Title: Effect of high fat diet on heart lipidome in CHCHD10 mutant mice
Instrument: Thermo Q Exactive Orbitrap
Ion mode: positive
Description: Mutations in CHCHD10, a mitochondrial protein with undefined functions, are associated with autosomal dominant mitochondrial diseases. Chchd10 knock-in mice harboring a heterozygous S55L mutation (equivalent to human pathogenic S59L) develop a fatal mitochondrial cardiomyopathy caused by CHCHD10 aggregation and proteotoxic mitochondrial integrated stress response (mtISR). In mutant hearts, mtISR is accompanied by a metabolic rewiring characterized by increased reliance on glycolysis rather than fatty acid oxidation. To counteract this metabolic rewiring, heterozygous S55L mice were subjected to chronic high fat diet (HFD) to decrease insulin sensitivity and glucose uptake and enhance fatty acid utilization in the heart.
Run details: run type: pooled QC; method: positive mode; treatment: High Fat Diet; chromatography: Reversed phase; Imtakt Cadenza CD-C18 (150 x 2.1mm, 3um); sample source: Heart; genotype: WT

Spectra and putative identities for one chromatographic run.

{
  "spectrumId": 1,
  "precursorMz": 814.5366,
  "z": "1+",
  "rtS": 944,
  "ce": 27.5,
  "ions": [[673.5182, 28, "C45H69O4+"], [184.0732, 100], [131.0855, 6, "C10H11+"], [121.1010, 7, "C9H13+"], [119.0855, 5, "C9H11+"], [117.0695, 5, "C9H9+"], [107.0854, 8, "C8H11+"], [105.0698, 6, "C8H9+"], [95.0855, 9, "C7H11+"], [93.0698, 13, "C7H9+"], [91.0542, 8, "C7H7+"], [81.0699, 10, "C6H9+"], [79.0543, 8, "C6H7+"], [67.0543, 8, "C5H7+"]]
}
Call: Ion formula C47H77NO8P+; adduct and structure open. Likely class: Glycerophospholipids.

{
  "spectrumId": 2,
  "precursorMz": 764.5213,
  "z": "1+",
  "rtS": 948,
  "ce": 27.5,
  "ions": [[623.5029, 80, "C41H67O4+"], [337.2730, 100, "C21H37O3+"], [203.1794, 21, "C15H23+"], [184.0732, 30], [133.1011, 19, "C10H13+"], [121.1011, 15, "C9H13+"], [119.0855, 24, "C9H11+"], [109.1012, 19, "C8H13+"], [105.0699, 18, "C8H9+"], [95.0854, 42, "C7H11+"], [93.0699, 20, "C7H9+"], [91.0542, 20, "C7H7+"], [81.0699, 43, "C6H9+"], [67.0544, 28, "C5H7+"]]
}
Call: Ion formula C43H75NO8P+; adduct and structure open. Likely class: Glycerophospholipids.

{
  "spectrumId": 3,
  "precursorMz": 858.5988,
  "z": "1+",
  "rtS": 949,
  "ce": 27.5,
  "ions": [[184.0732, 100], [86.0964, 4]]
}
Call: Ion C50H85NO8P+, likely [M+H]+ of C50H84NO8P; structure open. Likely class: Glycerophospholipids.

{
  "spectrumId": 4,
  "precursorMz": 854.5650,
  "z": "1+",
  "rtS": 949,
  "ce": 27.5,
  "ions": [[795.4933, 7, "C45H73NaO8P+ (loss of C3H9N)"], [672.5018, 5], [671.5000, 100], [649.5183, 12], [515.2491, 5], [465.2376, 3], [184.0729, 2], [164.9918, 3], [146.9816, 80, "C2H5NaO4P+"], [95.0853, 4], [86.0964, 43, "C5H12N+"], [81.0697, 4], [67.0542, 3]]
}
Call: Ion C48H82NNaO8P+, likely [M+Na]+ of C48H82NO8P; structure open. Likely class: Glycerophospholipids.

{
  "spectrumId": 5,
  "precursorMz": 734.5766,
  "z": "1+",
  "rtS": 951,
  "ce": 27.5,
  "ions": [[554.5134, 100, "C34H68NO4+"], [536.5018, 26, "C34H66NO3+"], [518.4937, 4], [300.2889, 32, "C18H38NO2+"], [282.3100, 4], [282.2788, 71, "C18H36NO+"], [272.2581, 9, "C16H34NO2+"], [265.2512, 13], [264.2680, 26, "C18H34N+"], [252.2684, 7], [184.0734, 33], [95.0857, 4], [81.0697, 3], [60.0447, 48]]
}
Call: C40H79NO10, [M+H]+: HexCer 34:0;O4 or an isomer (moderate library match).

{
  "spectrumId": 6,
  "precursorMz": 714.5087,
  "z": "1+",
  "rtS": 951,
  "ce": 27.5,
  "ions": [[573.4869, 60, "C37H65O4+"], [263.2361, 5, "C18H31O+"], [237.2208, 6, "C16H29O+"], [184.0732, 100], [135.1167, 4, "C10H15+"], [123.1167, 4, "C9H15+"], [121.1011, 8, "C9H13+"], [109.1012, 6, "C8H13+"], [107.0855, 2], [95.0855, 9, "C7H11+"], [83.0855, 8, "C6H11+"], [81.0698, 11, "C6H9+"], [69.0701, 6, "C5H9+"], [67.0545, 9, "C5H7+"]]
}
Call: Ion formula C39H73NO8P+; adduct and structure open. Likely class: Glycerophospholipids.

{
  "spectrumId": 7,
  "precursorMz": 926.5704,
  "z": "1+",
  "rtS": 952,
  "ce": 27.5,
  "ions": [[645.4866, 21, "C36H70O7P+"], [623.5019, 100], [220.0361, 16, "C7H11NO5P+"], [188.0917, 13, "C8H14NO4+"], [184.0728, 10], [146.9816, 12], [109.1012, 7, "C8H13+"], [95.0855, 13, "C7H11+"], [93.0698, 7, "C7H9+"], [86.0963, 6, "C5H12N+"], [83.0854, 6, "C6H11+"], [71.0856, 14, "C5H11+"], [67.0544, 7, "C5H7+"], [57.0703, 7, "C4H9+"]]
}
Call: Ion C49H85NO13P+, likely [M+H]+ of C49H84NO13P; structure open.
Structure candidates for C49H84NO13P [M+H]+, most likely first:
CCC=CCC=CCC=CCC=CCC=CCC=CCCC(=O)OC(COC(=O)CCCCCCCCCCCCCCC)COP(=O)(O)OCCNCC1(O)OCC(O)C(O)C1O: 0.47
something else: 0.53

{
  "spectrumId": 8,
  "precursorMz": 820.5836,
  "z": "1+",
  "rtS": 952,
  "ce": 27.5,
  "ions": [[184.0732, 100], [162.9555, 3], [86.0964, 6, "C5H12N+"]]
}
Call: Tentative composition C47H83NO8P+.

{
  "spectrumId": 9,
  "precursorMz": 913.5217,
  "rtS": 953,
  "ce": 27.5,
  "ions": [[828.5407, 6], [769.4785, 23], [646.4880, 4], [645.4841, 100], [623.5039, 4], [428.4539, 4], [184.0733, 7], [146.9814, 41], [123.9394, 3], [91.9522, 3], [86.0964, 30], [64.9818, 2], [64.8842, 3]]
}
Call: No confident match or formula.

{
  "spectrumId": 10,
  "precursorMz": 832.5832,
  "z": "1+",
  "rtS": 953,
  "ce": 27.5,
  "ions": [[184.0732, 100], [86.0963, 4, "C5H12N+"]]
}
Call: Ion C48H83NO8P+, likely [M+H]+ of C48H82NO8P; structure open. Likely class: Glycerophospholipids.

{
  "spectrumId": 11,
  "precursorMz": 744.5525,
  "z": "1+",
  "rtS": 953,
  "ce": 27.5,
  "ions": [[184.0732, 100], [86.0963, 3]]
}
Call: Ion C41H79NO8P+, likely [M+H]+ of C41H78NO8P; structure open. Likely class: Glycerophospholipids.

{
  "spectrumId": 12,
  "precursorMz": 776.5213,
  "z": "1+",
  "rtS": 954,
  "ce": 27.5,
  "ions": [[635.5024, 15, "C42H67O4+"], [340.2927, 3], [339.2887, 4, "C21H39O3+"], [184.0731, 100], [135.1166, 3], [121.1010, 3], [95.0854, 5, "C7H11+"], [93.0697, 4], [91.0542, 3], [86.0964, 5, "C5H12N+"], [83.0854, 3], [81.0698, 5, "C6H9+"], [79.0541, 3], [67.0544, 4]]
}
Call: Ion formula C44H75NO8P+; adduct and structure open. Likely class: Glycerophospholipids.

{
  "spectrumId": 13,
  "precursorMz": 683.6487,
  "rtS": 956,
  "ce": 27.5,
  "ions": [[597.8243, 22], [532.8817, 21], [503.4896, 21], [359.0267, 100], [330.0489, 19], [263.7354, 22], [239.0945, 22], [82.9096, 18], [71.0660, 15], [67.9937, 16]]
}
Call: Unassigned.

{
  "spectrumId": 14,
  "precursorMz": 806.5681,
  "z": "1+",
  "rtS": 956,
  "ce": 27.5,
  "ions": [[184.0731, 100], [86.0964, 5, "C5H12N+"]]
}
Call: Lipid PC 38:6 (C46H80NO8P, [M+H]+); chains and positions are not fixed.

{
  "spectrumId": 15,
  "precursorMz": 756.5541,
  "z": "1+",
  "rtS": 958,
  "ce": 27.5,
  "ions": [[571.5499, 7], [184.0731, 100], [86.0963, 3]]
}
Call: Level 3: PC 34:3 | C42H78NO8P | [M+H]+. Only the total of carbons and double bonds is known.

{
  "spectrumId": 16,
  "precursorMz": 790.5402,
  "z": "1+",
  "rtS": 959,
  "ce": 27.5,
  "ions": [[649.5177, 18, "C43H69O4+"], [601.5185, 18, "C39H69O4+"], [184.0732, 100], [121.1011, 4], [119.0855, 4], [109.1011, 6, "C8H13+"], [107.0854, 3], [95.0854, 10, "C7H11+"], [93.0698, 5, "C7H9+"], [91.0541, 4, "C7H7+"], [86.0963, 4, "C5H12N+"], [83.0855, 3], [81.0699, 10, "C6H9+"], [67.0544, 6, "C5H7+"]]
}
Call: Ion formula C45H77NO8P+; adduct and structure open. Likely class: Glycerophospholipids.

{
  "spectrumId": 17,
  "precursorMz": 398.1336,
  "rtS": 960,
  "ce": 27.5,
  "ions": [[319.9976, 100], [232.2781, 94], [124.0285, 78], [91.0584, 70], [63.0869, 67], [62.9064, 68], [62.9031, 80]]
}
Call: No confident match or formula.

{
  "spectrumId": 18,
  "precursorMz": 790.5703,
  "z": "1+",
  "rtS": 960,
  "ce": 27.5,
  "ions": [[649.5179, 11], [601.5182, 14, "C39H69O4+"], [184.0731, 100], [123.1166, 2], [121.1012, 3], [109.1011, 4], [107.0854, 2], [95.0855, 7, "C7H11+"], [93.0698, 4], [91.0542, 2], [86.0963, 4, "C5H12N+"], [83.0855, 2], [81.0698, 7, "C6H9+"], [67.0544, 4, "C5H7+"]]
}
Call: Lipid: PC O-38:7 (C46H80NO7P, [M+H]+).

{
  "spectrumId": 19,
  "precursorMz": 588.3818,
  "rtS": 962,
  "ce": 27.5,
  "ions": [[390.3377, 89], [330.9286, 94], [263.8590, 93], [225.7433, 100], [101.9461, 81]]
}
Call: No confident match or formula.

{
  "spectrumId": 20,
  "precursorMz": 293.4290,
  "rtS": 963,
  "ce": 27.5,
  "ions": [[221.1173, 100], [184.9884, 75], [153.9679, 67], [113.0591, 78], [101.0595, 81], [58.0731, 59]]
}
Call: Unassigned.

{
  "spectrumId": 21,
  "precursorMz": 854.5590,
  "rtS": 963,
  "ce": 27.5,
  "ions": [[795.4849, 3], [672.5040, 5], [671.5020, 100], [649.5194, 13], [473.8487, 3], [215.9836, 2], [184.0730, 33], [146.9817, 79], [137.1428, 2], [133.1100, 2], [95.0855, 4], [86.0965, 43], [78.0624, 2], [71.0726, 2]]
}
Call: Unassigned.

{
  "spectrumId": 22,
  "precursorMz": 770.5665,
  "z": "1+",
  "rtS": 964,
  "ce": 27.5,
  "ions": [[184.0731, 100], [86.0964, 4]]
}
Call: Ion formula C43H81NO8P+; adduct and structure open. Likely class: Glycerophospholipids.

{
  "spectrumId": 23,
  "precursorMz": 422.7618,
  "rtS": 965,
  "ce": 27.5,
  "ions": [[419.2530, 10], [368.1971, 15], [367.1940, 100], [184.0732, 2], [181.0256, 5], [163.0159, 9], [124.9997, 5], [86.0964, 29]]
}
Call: Unknown.

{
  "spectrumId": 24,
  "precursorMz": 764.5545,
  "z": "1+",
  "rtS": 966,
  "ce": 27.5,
  "ions": [[623.5021, 23], [575.5027, 7, "C37H67O4+"], [339.2888, 8, "C21H39O3+"], [337.2730, 18, "C21H37O3+"], [195.0028, 11], [184.0732, 100], [121.1011, 6, "C9H13+"], [119.0855, 7, "C9H11+"], [109.1011, 7, "C8H13+"], [95.0855, 14, "C7H11+"], [93.0699, 8, "C7H9+"], [91.0542, 8, "C7H7+"], [81.0699, 12, "C6H9+"], [67.0544, 9, "C5H7+"]]
}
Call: Ion C44H79NO7P+, likely [M+H]+ of C44H78NO7P; structure open. Likely class: Glycerophospholipids.

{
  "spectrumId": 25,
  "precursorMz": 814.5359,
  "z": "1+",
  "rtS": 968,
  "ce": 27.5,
  "ions": [[673.5179, 55, "C45H69O4+"], [387.2891, 42, "C25H39O3+"], [184.0732, 100], [133.1008, 26, "C10H13+"], [131.0854, 23, "C10H11+"], [119.0854, 42, "C9H11+"], [107.0853, 28, "C8H11+"], [105.0700, 36, "C8H9+"], [95.0855, 36, "C7H11+"], [93.0699, 43, "C7H9+"], [91.0542, 42, "C7H7+"], [81.0699, 41, "C6H9+"], [79.0542, 29, "C6H7+"], [67.0544, 38, "C5H7+"]]
}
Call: Ion formula C47H77NO8P+; adduct and structure open. Likely class: Glycerophospholipids.

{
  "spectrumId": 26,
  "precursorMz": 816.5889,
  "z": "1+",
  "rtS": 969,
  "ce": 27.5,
  "ions": [[627.5326, 3], [184.0732, 100], [86.0965, 5, "C5H12N+"]]
}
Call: ether phosphatidylcholine; PC O-40:8; C48H82NO7P; [M+H]+.

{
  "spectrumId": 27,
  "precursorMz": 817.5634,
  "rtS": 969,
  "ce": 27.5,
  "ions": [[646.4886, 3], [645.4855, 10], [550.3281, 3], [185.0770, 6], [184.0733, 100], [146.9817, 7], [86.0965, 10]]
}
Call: Unassigned.

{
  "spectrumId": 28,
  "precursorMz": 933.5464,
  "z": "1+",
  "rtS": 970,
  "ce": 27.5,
  "ions": [[673.5153, 12], [651.5341, 7], [283.0186, 100, "C6H13NaO9P+"], [265.0079, 4, "C6H11NaO8P+"], [184.0732, 19], [95.0854, 3]]
}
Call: Lipid PI 40:6 (C49H83O13P, [M+Na]+); chains and positions are not fixed.

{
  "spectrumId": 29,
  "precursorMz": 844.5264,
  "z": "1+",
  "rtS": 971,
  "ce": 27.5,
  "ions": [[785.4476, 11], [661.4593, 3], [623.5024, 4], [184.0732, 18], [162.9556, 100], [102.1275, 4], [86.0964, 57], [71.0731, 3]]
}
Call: Not annotated.

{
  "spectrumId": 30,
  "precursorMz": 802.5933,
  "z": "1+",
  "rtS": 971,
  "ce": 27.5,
  "ions": [[184.0732, 100], [86.0964, 4, "C5H12N+"]]
}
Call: Lipid PC 36:2;O (C44H84NO9P, [M+H]+); chains and positions are not fixed.

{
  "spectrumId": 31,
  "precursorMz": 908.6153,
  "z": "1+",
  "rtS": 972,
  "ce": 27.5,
  "ions": [[478.3297, 3], [185.0768, 4], [184.0733, 100], [86.0964, 7, "C5H12N+"]]
}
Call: Fragments are those of a phosphatidylcholine. Mass fits PC 46:11, C54H86NO8P, as [M+H]+.

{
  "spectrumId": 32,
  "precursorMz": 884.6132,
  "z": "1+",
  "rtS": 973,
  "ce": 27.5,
  "ions": [[184.0733, 100], [86.0964, 4, "C5H12N+"]]
}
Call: Fragments are those of a phosphatidylcholine. Mass fits PC 44:9, C52H86NO8P, as [M+H]+.

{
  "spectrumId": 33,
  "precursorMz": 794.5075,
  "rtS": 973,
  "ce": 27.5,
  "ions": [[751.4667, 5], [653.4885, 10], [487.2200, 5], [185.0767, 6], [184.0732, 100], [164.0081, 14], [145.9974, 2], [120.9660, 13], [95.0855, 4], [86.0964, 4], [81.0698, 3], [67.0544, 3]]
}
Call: Unknown.
